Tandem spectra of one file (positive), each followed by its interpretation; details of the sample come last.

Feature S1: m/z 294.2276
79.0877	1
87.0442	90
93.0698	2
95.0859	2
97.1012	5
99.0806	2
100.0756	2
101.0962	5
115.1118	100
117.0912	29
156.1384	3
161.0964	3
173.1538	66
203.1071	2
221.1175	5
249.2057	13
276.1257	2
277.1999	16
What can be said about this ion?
C14H32NO5+; most likely C14H28O5 as [M+NH4]+. No structure assigned. Estimated probability 0.98. RT 9.8 min.
Ranked candidates for C14H28O5 [M+NH4]+: 2-[2-(2-butoxypropoxy)propoxy]propyl formate, CCCCOC(C)COC(C)COC(C)COC=O, p=0.09 | CCCCOCC(C)OCC(C)OCC(C)OC=O (in silico), p=0.07 | CCCCOCCCOCCCOCCCOC=O (in silico), p=0.03 | 2-[2-(2-butan-2-yloxypropoxy)propoxy]propyl formate, CCC(C)OC(C)COC(C)COC(C)COC=O, p=0.03 | none of these, p=0.78
Peaks: 249.2057 C13H29O4+ loss of CH3NO | 173.1538 C10H21O2+ | 117.0912 C6H13O2+ | 115.1118 C7H15O+ | 101.0962 C6H13O+ | 97.1012 C7H13+ | 87.0442 C4H7O2+

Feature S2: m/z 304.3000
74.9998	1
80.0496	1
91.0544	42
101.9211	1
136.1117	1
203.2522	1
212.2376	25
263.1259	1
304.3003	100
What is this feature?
Ion formula C21H38N+; adduct and structure open. Likely class: Benzene and substituted derivatives. Estimated probability 1.00. RT 10.1 min.
Peaks: 304.3003 C21H38N+ (precursor) | 212.2376 C14H30N+ loss of C7H8 | 91.0544 C7H7+

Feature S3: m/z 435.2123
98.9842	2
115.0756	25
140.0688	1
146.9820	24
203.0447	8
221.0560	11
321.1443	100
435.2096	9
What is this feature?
C18H37NaO8P+; most likely C18H37O8P as [M+Na]+. No structure assigned. Estimated probability 0.98. RT 10.2 min.
Ranked candidates for C18H37O8P [M+Na]+: bis(2-butoxyethyl) 2-(4-oxobutoxy)ethyl phosphate, CCCCOCCOP(=O)(OCCOCCCC)OCCOCCCC=O, p=0.11 | CCCCOCCOP(=O)(OCCOCCCC)OCCOC(=O)CCC (in silico), p=0.08 | CCCCOCCOP(=O)(OCCOCCCC)OCCOC(=O)C(C)C (in silico), p=0.03 | none of these, p=0.78
Peaks: 435.2096 C18H37NaO8P+ (precursor) | 321.1443 C12H27NaO6P+ | 221.0560 C6H15NaO5P+ | 203.0447 C6H13NaO4P+ | 146.9820 C2H5NaO4P+ | 115.0756 C6H11O2+

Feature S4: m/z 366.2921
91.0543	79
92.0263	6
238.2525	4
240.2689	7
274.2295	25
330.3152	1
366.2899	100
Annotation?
Not annotated. RT 9.8 min.

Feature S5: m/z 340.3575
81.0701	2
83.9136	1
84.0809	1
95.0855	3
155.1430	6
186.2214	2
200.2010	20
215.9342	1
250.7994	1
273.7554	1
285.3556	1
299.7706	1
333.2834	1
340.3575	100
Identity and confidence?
C22H46NO+; most likely C22H46NO as [M]+. No structure assigned. Estimated probability 0.86. RT 9.9 min.
Ranked candidates: CCCCCCCCCC[N+](C)(C)CCCCCCCCC(C)=O as [M]+ (in silico), p=0.20 | N-decyldodecanamide, CCCCCCCCCCCC(=O)NCCCCCCCCCC as [M+H]+, p=0.08 | none of these, p=0.72
Peaks: 340.3575 C22H46NO+ (precursor) | 200.2010 C12H26NO+ | 186.2214 C12H28N+ | 155.1430 C10H19O+ | 95.0855 C7H11+ | 81.0701 C6H9+

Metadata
MS platform: Q Exactive
Run type: blank
Project: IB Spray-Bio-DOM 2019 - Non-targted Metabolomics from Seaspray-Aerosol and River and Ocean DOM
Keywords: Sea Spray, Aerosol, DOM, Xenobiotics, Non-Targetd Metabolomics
